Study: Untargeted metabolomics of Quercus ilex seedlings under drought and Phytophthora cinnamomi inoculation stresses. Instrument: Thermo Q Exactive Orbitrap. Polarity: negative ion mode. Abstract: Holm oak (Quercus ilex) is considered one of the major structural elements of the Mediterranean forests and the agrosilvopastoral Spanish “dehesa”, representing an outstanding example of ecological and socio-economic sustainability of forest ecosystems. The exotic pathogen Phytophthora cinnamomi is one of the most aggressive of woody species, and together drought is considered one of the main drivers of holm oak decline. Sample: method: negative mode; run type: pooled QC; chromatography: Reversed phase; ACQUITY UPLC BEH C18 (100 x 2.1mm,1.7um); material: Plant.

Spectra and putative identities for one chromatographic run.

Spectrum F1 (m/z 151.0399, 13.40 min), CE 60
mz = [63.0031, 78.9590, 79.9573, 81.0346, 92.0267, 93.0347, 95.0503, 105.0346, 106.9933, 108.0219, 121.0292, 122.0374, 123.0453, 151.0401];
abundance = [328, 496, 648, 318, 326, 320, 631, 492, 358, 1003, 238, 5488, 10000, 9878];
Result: Composition C8H7O3-; not identified further.
Assigned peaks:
- 95.0503: C6H7O- (loss of C2O2)
- 105.0346: C7H5O- (loss of CH2O2)
- 108.0219: C6H4O2-•
- 122.0374: C7H6O2-•
- 123.0453: C7H7O2- (loss of CO)
- 151.0401: C8H7O3- (precursor)

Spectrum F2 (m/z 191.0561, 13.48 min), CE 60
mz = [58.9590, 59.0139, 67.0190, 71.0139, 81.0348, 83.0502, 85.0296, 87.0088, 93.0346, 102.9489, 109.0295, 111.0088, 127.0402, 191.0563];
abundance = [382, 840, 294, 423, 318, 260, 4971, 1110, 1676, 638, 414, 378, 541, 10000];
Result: [M-H]-, C7H12O6, OC1CC(O)(C(=O)O)CC(O)C1O, Quinic acid [level 2].
Assigned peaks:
- 59.0139: C2H3O2- acetate or sugar cross-ring ion
- 67.0190: C4H3O-
- 71.0139: C3H3O2-
- 81.0348: C5H5O-
- 83.0502: C5H7O-
- 85.0296: C4H5O2-
- 87.0088: C3H3O3-
- 93.0346: C6H5O- (loss of CH6O5)
- 109.0295: C6H5O2- (loss of CH6O4)
- 127.0402: C6H7O3- (loss of CH2O2 + H2O)
- 191.0563: C7H11O6- (precursor)

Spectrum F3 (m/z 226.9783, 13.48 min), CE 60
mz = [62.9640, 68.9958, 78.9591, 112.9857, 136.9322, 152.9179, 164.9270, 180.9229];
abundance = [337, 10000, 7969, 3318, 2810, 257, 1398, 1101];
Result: Composition C4HF6O4-; not identified further.
Assigned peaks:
- 68.9958: CF3-
- 112.9857: C2F3O2-

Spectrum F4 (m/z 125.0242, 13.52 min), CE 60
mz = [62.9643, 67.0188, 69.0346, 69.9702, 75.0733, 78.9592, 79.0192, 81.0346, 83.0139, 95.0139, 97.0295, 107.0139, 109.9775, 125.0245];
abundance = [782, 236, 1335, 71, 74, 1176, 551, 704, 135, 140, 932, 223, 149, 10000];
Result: Composition C6H5O3-; not identified further.
Assigned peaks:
- 67.0188: C4H3O- (loss of C2H2O2)
- 69.0346: C4H5O- (loss of C2O2)
- 79.0192: C5H3O- (loss of CH2O2)
- 81.0346: C5H5O- (loss of CO2)
- 83.0139: C4H3O2- (loss of C2H2O)
- 95.0139: C5H3O2- (loss of CH2O)
- 97.0295: C5H5O2- (loss of CO)
- 125.0245: C6H5O3- (precursor)

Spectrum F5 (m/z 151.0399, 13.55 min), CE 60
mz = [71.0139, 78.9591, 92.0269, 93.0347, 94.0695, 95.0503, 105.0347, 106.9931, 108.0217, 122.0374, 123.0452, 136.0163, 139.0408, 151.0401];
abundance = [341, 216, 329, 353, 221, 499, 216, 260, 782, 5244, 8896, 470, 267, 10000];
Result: Composition C8H7O3-; not identified further.
Assigned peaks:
- 95.0503: C6H7O- (loss of C2O2)
- 122.0374: C7H6O2-•
- 123.0452: C7H7O2- (loss of CO)
- 151.0401: C8H7O3- (precursor)

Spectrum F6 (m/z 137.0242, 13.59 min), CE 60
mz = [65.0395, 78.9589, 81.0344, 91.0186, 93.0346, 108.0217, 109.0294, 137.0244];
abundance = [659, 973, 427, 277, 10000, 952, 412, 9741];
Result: Composition C7H5O3-; not identified further.
Assigned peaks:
- 65.0395: C5H5- (loss of C2O3)
- 81.0344: C5H5O- (loss of C2O2)
- 93.0346: C6H5O- (loss of CO2)
- 109.0294: C6H5O2- (loss of CO)
- 137.0244: C7H5O3- (precursor)

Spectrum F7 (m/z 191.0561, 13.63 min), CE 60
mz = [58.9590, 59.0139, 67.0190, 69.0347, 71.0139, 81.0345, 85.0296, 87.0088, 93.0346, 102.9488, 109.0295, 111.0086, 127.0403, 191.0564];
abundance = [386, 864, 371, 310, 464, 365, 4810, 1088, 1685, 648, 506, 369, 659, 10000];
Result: C7H12O6, seen as [M-H]-. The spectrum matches Quinic acid, O=C(O)C1(O)CC(O)C(O)C(O)C1 (MSI level 2). No standard was run, so an isomer is possible.
Assigned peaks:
- 59.0139: C2H3O2- acetate or sugar cross-ring ion
- 67.0190: C4H3O-
- 69.0347: C4H5O-
- 71.0139: C3H3O2-
- 81.0345: C5H5O-
- 85.0296: C4H5O2-
- 87.0088: C3H3O3-
- 93.0346: C6H5O- (loss of CH6O5)
- 109.0295: C6H5O2- (loss of CH6O4)
- 127.0403: C6H7O3- (loss of CH2O2 + H2O)
- 191.0564: C7H11O6- (precursor)

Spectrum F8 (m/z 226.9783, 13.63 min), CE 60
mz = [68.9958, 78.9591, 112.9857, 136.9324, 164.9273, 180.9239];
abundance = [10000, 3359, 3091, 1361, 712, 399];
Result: Composition C4HF6O4-; not identified further. Class: Carboxylic acids and derivatives.
Assigned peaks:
- 68.9958: CF3-
- 112.9857: C2F3O2-

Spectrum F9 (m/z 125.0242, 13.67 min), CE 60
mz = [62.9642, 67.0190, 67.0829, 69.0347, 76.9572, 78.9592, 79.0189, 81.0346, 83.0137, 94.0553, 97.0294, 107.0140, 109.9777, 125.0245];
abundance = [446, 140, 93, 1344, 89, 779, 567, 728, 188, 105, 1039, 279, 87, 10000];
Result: Composition C6H5O3-; not identified further.
Assigned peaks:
- 67.0190: C4H3O- (loss of C2H2O2)
- 69.0347: C4H5O- (loss of C2O2)
- 79.0189: C5H3O- (loss of CH2O2)
- 81.0346: C5H5O- (loss of CO2)
- 83.0137: C4H3O2- (loss of C2H2O)
- 97.0294: C5H5O2- (loss of CO)
- 125.0245: C6H5O3- (precursor)

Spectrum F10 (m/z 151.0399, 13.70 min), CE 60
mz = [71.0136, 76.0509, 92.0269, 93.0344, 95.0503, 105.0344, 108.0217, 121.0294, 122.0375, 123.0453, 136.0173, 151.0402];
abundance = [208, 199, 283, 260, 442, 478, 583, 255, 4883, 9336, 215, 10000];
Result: Composition C8H7O3-; not identified further.
Assigned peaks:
- 95.0503: C6H7O- (loss of C2O2)
- 105.0344: C7H5O- (loss of CH2O2)
- 122.0375: C7H6O2-•
- 123.0453: C7H7O2- (loss of CO)
- 151.0402: C8H7O3- (precursor)

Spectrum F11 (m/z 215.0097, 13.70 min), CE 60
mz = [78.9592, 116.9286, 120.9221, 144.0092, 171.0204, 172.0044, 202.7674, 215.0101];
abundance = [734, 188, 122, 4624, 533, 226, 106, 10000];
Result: Ion C10H3N2O4-, likely [M-H]- of C10H4N2O4; structure open.
Candidates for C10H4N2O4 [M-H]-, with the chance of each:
- pyrrolo[3,4-f]isoindole-1,3,5,7-tetrone, O=c1[nH]c(=O)c2cc3c(=O)[nH]c(=O)c3cc12 0.49
- pyrrolo[3,4-e]isoindole-1,3,6,8-tetrone, O=c1[nH]c(=O)c2c1ccc1c(=O)[nH]c(=O)c12 0.11
- 3,5-diiminofuro[3,4-f][2]benzofuran-1,7-dione, N=c1oc(=O)c2cc3c(=O)oc(=N)c3cc12 0.04
- not listed 0.36

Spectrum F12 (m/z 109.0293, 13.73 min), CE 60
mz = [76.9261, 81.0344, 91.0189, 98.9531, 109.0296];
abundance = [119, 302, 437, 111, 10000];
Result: Ion C6H5O2-, likely [M-H]- of C6H6O2; structure open.
Candidates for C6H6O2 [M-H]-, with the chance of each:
- Catechol, Oc1ccccc1O 0.34
- Hydroquinone, Oc1ccc(O)cc1 0.06
- not listed 0.60
Assigned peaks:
- 81.0344: C5H5O- (loss of CO)
- 109.0296: C6H5O2- (precursor)

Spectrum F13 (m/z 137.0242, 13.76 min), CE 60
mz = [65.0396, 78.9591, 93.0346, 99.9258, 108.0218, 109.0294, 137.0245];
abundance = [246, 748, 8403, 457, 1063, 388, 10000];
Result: Composition C7H5O3-; not identified further.
Assigned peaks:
- 93.0346: C6H5O- (loss of CO2)
- 108.0218: C6H4O2-•
- 109.0294: C6H5O2- (loss of CO)
- 137.0245: C7H5O3- (precursor)

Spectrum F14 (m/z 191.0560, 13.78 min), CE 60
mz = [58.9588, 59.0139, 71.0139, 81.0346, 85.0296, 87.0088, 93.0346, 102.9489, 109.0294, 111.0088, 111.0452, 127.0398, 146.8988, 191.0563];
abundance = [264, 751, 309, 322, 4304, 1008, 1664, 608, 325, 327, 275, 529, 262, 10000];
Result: [M-H]- of Quinic acid (C7H12O6); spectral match. OC1CC(O)(C(=O)O)CC(O)C1O.
Assigned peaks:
- 59.0139: C2H3O2- acetate or sugar cross-ring ion
- 71.0139: C3H3O2-
- 81.0346: C5H5O-
- 85.0296: C4H5O2-
- 87.0088: C3H3O3-
- 93.0346: C6H5O- (loss of CH6O5)
- 109.0294: C6H5O2- (loss of CH6O4)
- 111.0452: C6H7O2- (loss of CH4O4)
- 127.0398: C6H7O3- (loss of CH2O2 + H2O)
- 191.0563: C7H11O6- (precursor)

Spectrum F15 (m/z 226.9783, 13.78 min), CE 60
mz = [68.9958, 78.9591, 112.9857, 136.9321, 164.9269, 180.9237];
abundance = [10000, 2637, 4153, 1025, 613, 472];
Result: Composition C4HF6O4-; not identified further.
Assigned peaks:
- 68.9958: CF3-
- 112.9857: C2F3O2-

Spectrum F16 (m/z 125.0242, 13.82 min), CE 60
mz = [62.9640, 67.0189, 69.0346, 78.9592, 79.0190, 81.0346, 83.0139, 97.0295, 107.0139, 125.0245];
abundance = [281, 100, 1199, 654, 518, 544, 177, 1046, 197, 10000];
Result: Composition C6H5O3-; not identified further.
Assigned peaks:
- 67.0189: C4H3O- (loss of C2H2O2)
- 69.0346: C4H5O- (loss of C2O2)
- 79.0190: C5H3O- (loss of CH2O2)
- 81.0346: C5H5O- (loss of CO2)
- 83.0139: C4H3O2- (loss of C2H2O)
- 97.0295: C5H5O2- (loss of CO)
- 125.0245: C6H5O3- (precursor)

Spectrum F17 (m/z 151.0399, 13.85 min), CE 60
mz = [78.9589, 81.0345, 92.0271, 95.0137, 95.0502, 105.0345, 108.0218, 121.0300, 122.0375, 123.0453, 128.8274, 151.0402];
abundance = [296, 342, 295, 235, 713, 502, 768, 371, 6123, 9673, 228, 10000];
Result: Composition C8H7O3-; not identified further.
Assigned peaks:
- 95.0502: C6H7O- (loss of C2O2)
- 105.0345: C7H5O- (loss of CH2O2)
- 122.0375: C7H6O2-•
- 123.0453: C7H7O2- (loss of CO)
- 151.0402: C8H7O3- (precursor)

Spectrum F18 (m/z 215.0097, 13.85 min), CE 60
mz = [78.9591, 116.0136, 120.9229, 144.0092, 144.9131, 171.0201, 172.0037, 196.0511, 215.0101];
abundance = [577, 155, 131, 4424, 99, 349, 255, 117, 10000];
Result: Ion C10H3N2O4-, likely [M-H]- of C10H4N2O4; structure open.
Candidates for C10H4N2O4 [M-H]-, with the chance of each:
- pyrrolo[3,4-f]isoindole-1,3,5,7-tetrone, O=c1[nH]c(=O)c2cc3c(=O)[nH]c(=O)c3cc12 0.49
- pyrrolo[3,4-e]isoindole-1,3,6,8-tetrone, O=c1[nH]c(=O)c2c1ccc1c(=O)[nH]c(=O)c12 0.11
- 3,5-diiminofuro[3,4-f][2]benzofuran-1,7-dione, N=c1oc(=O)c2cc3c(=O)oc(=N)c3cc12 0.04
- not listed 0.36

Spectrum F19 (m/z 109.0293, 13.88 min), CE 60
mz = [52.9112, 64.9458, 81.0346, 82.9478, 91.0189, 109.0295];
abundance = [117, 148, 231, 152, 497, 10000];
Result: Ion C6H5O2-, likely [M-H]- of C6H6O2; structure open.
Candidates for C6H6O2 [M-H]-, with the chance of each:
- Catechol, Oc1ccccc1O 0.34
- 4-hydroxycyclohexa-2,4-dien-1-one, O=C1C=CC(O)=CC1 0.04
- not listed 0.62
Assigned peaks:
- 81.0346: C5H5O- (loss of CO)
- 109.0295: C6H5O2- (precursor)

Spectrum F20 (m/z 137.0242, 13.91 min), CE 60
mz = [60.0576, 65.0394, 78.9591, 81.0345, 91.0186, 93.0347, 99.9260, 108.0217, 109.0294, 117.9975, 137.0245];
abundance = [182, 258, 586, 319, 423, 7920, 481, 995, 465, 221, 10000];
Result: Composition C7H5O3-; not identified further.
Assigned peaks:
- 81.0345: C5H5O- (loss of C2O2)
- 93.0347: C6H5O- (loss of CO2)
- 108.0217: C6H4O2-•
- 109.0294: C6H5O2- (loss of CO)
- 137.0245: C7H5O3- (precursor)

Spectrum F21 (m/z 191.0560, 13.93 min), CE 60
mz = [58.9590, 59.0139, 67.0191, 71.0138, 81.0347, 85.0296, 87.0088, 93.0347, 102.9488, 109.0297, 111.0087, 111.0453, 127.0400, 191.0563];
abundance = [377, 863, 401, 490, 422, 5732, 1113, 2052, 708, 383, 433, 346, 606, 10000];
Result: [M-H]- of Quinic acid (C7H12O6); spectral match. O=C(O)C1(O)CC(O)C(O)C(O)C1.
Assigned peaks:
- 59.0139: C2H3O2- acetate or sugar cross-ring ion
- 67.0191: C4H3O-
- 71.0138: C3H3O2-
- 81.0347: C5H5O-
- 85.0296: C4H5O2-
- 87.0088: C3H3O3-
- 93.0347: C6H5O- (loss of CH6O5)
- 109.0297: C6H5O2- (loss of CH6O4)
- 111.0453: C6H7O2- (loss of CH4O4)
- 127.0400: C6H7O3- (loss of CH2O2 + H2O)
- 191.0563: C7H11O6- (precursor)

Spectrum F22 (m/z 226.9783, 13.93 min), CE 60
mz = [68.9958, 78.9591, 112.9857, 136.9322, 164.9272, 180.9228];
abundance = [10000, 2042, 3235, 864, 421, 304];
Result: Composition C4HF6O4-; not identified further.
Assigned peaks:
- 68.9958: CF3-
- 112.9857: C2F3O2-

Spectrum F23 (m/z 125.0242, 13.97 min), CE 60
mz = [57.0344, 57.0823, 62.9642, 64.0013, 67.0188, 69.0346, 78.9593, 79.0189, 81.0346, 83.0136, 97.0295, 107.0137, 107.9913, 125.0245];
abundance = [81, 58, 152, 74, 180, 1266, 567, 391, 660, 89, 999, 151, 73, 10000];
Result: Level 3: C6H6O3 | [M-H]- | Pyrogallol or isomer | Oc1cccc(O)c1O Could also be 1,2,4-benzenetriol (Oc1ccc(O)c(O)c1).
Assigned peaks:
- 69.0346: C4H5O- (loss of C2O2)
- 79.0189: C5H3O- (loss of CH2O2)
- 81.0346: C5H5O- (loss of CO2)
- 97.0295: C5H5O2- (loss of CO)
- 125.0245: C6H5O3- (precursor)

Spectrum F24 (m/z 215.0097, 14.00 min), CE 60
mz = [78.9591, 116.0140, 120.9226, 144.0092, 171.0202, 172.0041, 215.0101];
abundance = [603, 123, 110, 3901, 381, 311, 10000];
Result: Ion C10H3N2O4-, likely [M-H]- of C10H4N2O4; structure open.
Candidates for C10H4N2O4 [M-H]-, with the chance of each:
- pyrrolo[3,4-f]isoindole-1,3,5,7-tetrone, O=c1[nH]c(=O)c2cc3c(=O)[nH]c(=O)c3cc12 0.49
- pyrrolo[3,4-e]isoindole-1,3,6,8-tetrone, O=c1[nH]c(=O)c2c1ccc1c(=O)[nH]c(=O)c12 0.11
- 3,5-diiminofuro[3,4-f][2]benzofuran-1,7-dione, N=c1oc(=O)c2cc3c(=O)oc(=N)c3cc12 0.04
- not listed 0.36

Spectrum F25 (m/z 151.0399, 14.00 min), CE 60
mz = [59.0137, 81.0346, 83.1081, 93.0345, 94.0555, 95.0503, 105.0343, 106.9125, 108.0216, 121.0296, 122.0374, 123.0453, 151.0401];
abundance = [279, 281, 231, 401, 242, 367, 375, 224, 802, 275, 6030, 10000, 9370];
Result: Composition C8H7O3-; not identified further.
Assigned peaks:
- 93.0345: C6H5O- (loss of C2H2O2)
- 122.0374: C7H6O2-•
- 123.0453: C7H7O2- (loss of CO)
- 151.0401: C8H7O3- (precursor)

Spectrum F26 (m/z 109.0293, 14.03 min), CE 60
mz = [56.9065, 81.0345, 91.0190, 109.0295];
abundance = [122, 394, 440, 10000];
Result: Ion C6H5O2-, likely [M-H]- of C6H6O2; structure open.
Candidates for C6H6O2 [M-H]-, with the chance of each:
- Hydroquinone, Oc1ccc(O)cc1 0.34
- hydroxycyclohexa-2,5-dienone, O=C1C=CCC=C1O 0.10
- Catechol, Oc1ccccc1O 0.06
- not listed 0.50
Assigned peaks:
- 81.0345: C5H5O- (loss of CO)
- 109.0295: C6H5O2- (precursor)

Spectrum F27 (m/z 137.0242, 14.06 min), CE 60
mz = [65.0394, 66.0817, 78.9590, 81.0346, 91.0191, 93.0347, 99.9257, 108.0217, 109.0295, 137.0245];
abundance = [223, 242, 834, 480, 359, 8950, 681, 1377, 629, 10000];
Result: Composition C7H5O3-; not identified further.
Assigned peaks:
- 81.0346: C5H5O- (loss of C2O2)
- 93.0347: C6H5O- (loss of CO2)
- 108.0217: C6H4O2-•
- 109.0295: C6H5O2- (loss of CO)
- 137.0245: C7H5O3- (precursor)

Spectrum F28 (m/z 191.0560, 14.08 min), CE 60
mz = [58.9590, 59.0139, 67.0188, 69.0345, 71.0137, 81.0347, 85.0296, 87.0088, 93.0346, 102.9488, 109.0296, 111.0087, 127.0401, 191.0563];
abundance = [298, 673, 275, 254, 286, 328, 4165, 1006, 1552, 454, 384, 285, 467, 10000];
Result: Putatively Quinic acid (C7H12O6, [M-H]-): O=C(O)C1(O)CC(O)C(O)C(O)C1 Regioisomers cannot be ruled out by MS2.
Assigned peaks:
- 59.0139: C2H3O2- acetate or sugar cross-ring ion
- 67.0188: C4H3O-
- 69.0345: C4H5O-
- 71.0137: C3H3O2-
- 81.0347: C5H5O-
- 85.0296: C4H5O2-
- 87.0088: C3H3O3-
- 93.0346: C6H5O- (loss of CH6O5)
- 109.0296: C6H5O2- (loss of CH6O4)
- 127.0401: C6H7O3- (loss of CH2O2 + H2O)
- 191.0563: C7H11O6- (precursor)

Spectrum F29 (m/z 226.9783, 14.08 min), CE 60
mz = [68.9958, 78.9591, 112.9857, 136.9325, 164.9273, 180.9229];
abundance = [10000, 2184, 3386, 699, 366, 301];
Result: Composition C4HF6O4-; not identified further. Class: Carboxylic acids and derivatives.
Assigned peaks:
- 68.9958: CF3-
- 112.9857: C2F3O2-

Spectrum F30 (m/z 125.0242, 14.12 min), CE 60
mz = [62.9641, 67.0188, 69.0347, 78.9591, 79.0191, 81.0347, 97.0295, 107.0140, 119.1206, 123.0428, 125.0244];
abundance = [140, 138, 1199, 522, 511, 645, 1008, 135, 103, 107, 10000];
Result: [M-H]- of Pyrogallol (C6H6O3); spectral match. Oc1cccc(O)c1O.
Assigned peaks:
- 69.0347: C4H5O- (loss of C2O2)
- 79.0191: C5H3O- (loss of CH2O2)
- 81.0347: C5H5O- (loss of CO2)
- 97.0295: C5H5O2- (loss of CO)
- 125.0244: C6H5O3- (precursor)

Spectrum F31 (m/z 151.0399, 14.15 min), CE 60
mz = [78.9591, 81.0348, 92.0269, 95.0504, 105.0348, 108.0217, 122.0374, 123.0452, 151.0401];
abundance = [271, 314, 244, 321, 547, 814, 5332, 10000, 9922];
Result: Composition C8H7O3-; not identified further.
Assigned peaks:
- 105.0348: C7H5O- (loss of CH2O2)
- 122.0374: C7H6O2-•
- 123.0452: C7H7O2- (loss of CO)
- 151.0401: C8H7O3- (precursor)

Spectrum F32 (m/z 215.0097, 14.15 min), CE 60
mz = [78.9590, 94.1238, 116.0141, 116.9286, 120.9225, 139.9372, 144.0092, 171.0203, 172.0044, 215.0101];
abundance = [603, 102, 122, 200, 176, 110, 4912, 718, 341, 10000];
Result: Ion C10H3N2O4-, likely [M-H]- of C10H4N2O4; structure open.
Candidates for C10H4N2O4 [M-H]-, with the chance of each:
- pyrrolo[3,4-f]isoindole-1,3,5,7-tetrone, O=c1[nH]c(=O)c2cc3c(=O)[nH]c(=O)c3cc12 0.49
- pyrrolo[3,4-e]isoindole-1,3,6,8-tetrone, O=c1[nH]c(=O)c2c1ccc1c(=O)[nH]c(=O)c12 0.11
- 3,5-diiminofuro[3,4-f][2]benzofuran-1,7-dione, N=c1oc(=O)c2cc3c(=O)oc(=N)c3cc12 0.04
- not listed 0.36

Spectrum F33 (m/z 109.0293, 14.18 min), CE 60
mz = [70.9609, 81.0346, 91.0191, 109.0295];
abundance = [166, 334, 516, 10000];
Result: Ion C6H5O2-, likely [M-H]- of C6H6O2; structure open.
Candidates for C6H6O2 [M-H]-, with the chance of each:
- Hydroquinone, Oc1ccc(O)cc1 0.27
- 7-oxabicyclo[4.1.0]hept-4-en-2-one, O=C1CC=CC2OC12 0.03
- not listed 0.70
Assigned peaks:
- 81.0346: C5H5O- (loss of CO)
- 109.0295: C6H5O2- (precursor)
